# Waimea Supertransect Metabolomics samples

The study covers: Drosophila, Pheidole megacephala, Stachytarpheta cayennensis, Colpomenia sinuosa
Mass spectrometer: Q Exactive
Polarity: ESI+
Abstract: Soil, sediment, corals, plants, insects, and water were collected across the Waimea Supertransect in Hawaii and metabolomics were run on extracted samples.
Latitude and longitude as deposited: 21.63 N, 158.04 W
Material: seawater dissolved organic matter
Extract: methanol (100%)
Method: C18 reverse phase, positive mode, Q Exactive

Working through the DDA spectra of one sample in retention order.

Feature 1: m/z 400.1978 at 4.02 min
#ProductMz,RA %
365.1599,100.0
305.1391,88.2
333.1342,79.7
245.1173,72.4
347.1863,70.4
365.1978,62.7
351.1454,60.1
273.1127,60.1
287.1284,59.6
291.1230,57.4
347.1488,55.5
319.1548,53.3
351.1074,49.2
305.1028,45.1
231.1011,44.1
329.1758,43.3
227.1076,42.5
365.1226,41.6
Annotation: Likely formula C19H26O8 ([M+NH4]+, ion C19H30NO8+). (p = 0.95)

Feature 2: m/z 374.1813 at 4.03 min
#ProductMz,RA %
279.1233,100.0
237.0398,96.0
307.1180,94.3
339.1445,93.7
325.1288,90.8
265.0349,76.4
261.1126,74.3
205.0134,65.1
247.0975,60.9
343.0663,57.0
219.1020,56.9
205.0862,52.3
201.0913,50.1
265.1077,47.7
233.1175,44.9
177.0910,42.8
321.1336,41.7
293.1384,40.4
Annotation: The ion is C17H28NO8+. (p = 0.99)

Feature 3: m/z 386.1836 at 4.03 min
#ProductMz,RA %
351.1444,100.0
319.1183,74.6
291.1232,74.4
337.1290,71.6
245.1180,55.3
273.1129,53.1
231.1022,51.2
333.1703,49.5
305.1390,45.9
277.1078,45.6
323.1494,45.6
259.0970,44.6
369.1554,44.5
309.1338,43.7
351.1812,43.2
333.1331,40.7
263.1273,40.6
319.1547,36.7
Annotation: Likely formula C18H24O8 ([M+NH4]+, ion C18H28NO8+). (p = 0.97)

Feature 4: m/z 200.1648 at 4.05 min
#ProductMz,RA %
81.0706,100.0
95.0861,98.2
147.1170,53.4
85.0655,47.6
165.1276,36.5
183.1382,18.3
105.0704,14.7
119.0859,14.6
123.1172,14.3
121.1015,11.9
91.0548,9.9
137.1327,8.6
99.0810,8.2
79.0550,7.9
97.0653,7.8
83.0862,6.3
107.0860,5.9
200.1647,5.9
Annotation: The ion is C11H22NO2+. (p = 0.96)

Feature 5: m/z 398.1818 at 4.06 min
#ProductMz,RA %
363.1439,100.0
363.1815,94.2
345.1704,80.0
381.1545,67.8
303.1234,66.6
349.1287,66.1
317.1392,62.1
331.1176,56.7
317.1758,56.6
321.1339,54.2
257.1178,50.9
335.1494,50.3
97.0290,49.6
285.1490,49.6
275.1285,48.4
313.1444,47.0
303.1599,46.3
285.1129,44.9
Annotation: Likely formula C19H24O8 ([M+NH4]+, ion C19H28NO8+). (p = 0.96)

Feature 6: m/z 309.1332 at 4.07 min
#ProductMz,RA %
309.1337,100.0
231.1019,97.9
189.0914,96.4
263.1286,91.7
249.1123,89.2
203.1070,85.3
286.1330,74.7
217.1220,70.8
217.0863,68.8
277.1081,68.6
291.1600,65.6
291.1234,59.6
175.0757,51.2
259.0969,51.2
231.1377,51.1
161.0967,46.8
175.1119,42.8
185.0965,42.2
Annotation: The ion is C16H21O6+. (p = 1.00)

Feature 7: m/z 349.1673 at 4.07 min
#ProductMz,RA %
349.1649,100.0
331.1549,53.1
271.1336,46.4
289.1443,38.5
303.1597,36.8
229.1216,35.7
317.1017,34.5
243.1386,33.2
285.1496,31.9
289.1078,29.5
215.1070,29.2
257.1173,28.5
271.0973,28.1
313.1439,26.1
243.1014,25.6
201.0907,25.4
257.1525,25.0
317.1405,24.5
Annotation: The ion is C19H25O6+. (p = 1.00)

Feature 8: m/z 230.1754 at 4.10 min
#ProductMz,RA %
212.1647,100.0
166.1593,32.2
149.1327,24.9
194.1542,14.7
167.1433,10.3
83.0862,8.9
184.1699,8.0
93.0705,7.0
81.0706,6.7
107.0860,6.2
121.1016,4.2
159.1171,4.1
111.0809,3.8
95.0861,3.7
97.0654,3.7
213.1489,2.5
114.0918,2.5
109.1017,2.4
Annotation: Likely formula C12H23NO3 ([M+H]+, ion C12H24NO3+). Likely class: Fatty Acyls. (p = 0.98).
Possible structures for C12H23NO3 [M+H]+ (probability): 12-amino-12-oxododecanoic acid, NC(=O)CCCCCCCCCCC(=O)O (in silico) (0.21); something else (0.79)

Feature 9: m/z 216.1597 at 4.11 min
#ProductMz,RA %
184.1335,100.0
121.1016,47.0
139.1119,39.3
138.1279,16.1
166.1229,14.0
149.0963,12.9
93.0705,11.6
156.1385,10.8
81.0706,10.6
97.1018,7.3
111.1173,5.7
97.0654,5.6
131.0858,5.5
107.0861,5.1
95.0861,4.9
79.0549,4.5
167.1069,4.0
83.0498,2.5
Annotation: Likely formula C11H21NO3 ([M+H]+, ion C11H22NO3+). Likely class: Fatty Acyls. (p = 1.00)

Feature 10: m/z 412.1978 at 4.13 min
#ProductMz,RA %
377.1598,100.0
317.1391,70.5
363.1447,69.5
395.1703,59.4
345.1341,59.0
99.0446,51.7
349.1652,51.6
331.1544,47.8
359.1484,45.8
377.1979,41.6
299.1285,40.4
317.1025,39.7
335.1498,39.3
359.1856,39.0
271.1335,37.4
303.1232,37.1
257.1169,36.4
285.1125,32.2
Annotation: Likely formula C20H26O8 ([M+NH4]+, ion C20H30NO8+). (p = 0.97)

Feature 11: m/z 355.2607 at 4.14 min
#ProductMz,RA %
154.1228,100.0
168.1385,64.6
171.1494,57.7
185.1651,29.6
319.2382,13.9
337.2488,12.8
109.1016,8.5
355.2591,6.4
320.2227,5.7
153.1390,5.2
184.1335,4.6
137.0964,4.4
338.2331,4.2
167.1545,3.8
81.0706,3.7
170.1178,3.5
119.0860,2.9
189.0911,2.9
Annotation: Likely formula C19H34N2O4 ([M+H]+, ion C19H35N2O4+). (p = 0.87)

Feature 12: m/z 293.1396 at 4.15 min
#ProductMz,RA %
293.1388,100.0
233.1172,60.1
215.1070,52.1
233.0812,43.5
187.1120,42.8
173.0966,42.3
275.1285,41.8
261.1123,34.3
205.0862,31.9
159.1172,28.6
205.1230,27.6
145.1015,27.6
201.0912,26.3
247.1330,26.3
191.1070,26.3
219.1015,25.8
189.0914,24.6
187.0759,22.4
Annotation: The ion is C16H21O5+. (p = 1.00)
